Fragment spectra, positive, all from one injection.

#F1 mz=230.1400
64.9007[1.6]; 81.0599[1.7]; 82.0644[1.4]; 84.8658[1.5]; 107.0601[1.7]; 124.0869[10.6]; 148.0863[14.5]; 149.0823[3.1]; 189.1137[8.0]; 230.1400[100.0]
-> The ion is C12H16N5+. Estimated probability 1.00. Elutes at 510 s.

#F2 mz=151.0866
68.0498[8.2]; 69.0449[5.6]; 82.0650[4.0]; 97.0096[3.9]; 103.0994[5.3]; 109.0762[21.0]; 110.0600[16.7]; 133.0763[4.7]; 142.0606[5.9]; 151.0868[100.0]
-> The ion is C8H11N2O+. Estimated probability 1.00. Elutes at 703 s.

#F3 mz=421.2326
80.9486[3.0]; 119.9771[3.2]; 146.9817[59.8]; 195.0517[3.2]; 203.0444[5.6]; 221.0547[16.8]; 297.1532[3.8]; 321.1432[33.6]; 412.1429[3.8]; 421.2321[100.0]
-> Fragments: 321.1432 C12H27NaO6P+, 221.0547 C6H15NaO5P+, 203.0444 C6H13NaO4P+, 146.9817 C2H5NaO4P+. C18H39NaO7P+; most likely C18H39O7P as [M+Na]+. No structure assigned. Class: Organic phosphoric acids and derivatives. Estimated probability 0.99. Elutes at 392 s.
Possible structures for C18H39O7P [M+Na]+ (probability): Tri(butoxyethyl)phosphate, CCCCOCCOP(=O)(OCCOCCCC)OCCOCCCC (17%); none of these (83%)

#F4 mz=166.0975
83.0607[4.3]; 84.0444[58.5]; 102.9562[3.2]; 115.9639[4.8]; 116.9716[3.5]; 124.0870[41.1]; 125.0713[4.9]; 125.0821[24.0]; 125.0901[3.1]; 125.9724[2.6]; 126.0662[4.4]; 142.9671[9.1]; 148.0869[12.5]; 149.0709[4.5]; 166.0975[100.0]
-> The ion is C8H12N3O+. Estimated probability 1.00. Elutes at 703 s.

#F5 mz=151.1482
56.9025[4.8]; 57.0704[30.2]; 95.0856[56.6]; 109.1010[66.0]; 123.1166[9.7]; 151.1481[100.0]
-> The ion is C11H19+. Estimated probability 1.00. Elutes at 288 s.

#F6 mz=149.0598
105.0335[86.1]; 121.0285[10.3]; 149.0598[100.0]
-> C9H9O2+; most likely C9H8O2 as [M+H]+. No structure assigned. Estimated probability 0.92. Elutes at 349 s.
Possible structures for C9H8O2 [M+H]+ (probability): Vinyl benzoate, C=COC(=O)c1ccccc1 (37%); 2,4-benzodioxepine, C1=c2ccccc2=COCO1 (4%); none of these (59%)

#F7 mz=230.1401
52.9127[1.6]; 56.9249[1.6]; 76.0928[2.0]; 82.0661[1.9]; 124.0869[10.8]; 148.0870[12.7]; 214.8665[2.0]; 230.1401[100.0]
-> Fragments: 148.0870 C8H10N3+, 124.0869 C6H10N3+, 82.0661 C5H8N+. The ion is C12H16N5+. Estimated probability 0.91. Elutes at 450 s.

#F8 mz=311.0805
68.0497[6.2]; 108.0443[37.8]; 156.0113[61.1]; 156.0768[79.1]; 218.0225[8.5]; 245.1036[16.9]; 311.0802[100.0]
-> Sulfadimethoxine, C12H14N4O4S, [M+H]+, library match (level 2). SMILES COc1cc(NS(=O)(=O)c2ccc(N)cc2)nc(OC)n1. Elutes at 218 s.

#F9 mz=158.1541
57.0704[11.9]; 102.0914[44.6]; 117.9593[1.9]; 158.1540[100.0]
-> C9H20NO+; most likely C9H19NO as [M+H]+. No structure assigned. Estimated probability 0.98. Elutes at 275 s.

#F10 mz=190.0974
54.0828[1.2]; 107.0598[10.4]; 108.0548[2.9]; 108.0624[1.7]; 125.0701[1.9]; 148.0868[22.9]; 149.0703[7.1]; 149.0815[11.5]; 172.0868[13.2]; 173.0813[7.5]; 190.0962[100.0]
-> Fragments: 172.0868 C10H10N3+, 148.0868 C8H10N3+, 107.0598 C6H7N2+. The ion is C10H12N3O+. Estimated probability 1.00. Elutes at 706 s.

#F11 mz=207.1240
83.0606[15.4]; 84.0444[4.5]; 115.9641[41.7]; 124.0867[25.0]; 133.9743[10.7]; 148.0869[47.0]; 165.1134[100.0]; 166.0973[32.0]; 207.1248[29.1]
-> The ion is C10H15N4O+. Estimated probability 0.95. Elutes at 703 s.

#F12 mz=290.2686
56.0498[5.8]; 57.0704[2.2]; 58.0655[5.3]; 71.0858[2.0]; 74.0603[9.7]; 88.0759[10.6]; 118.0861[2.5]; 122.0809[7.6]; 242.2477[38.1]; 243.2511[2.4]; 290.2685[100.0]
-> C16H36NO3+; most likely C16H35NO3 as [M+H]+. No structure assigned. Estimated probability 0.90. Elutes at 303 s.
Possible structures for C16H35NO3 [M+H]+ (probability): N,N-bis(2-hydroxyethyl)dodecan-1-amine oxide, CCCCCCCCCCCC[N+]([O-])(CCO)CCO (49%); none of these (51%)

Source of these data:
Mass spectrometer: Q Exactive
Study design: Male C57BL/6N mice were immunized with heat-killed Mycobacterium vaccae or vehicle, then kept under normal light:dark cycles or chronic disruption of rhythms, with some exposed to social defeat. Fecal metabolomes were profiled by LC-MS/MS on days -1, 48 and 62 to test effects of immunization and rhythm disruption.
Run type: blank
Method: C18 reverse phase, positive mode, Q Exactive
Study: ONR Primary - Stool
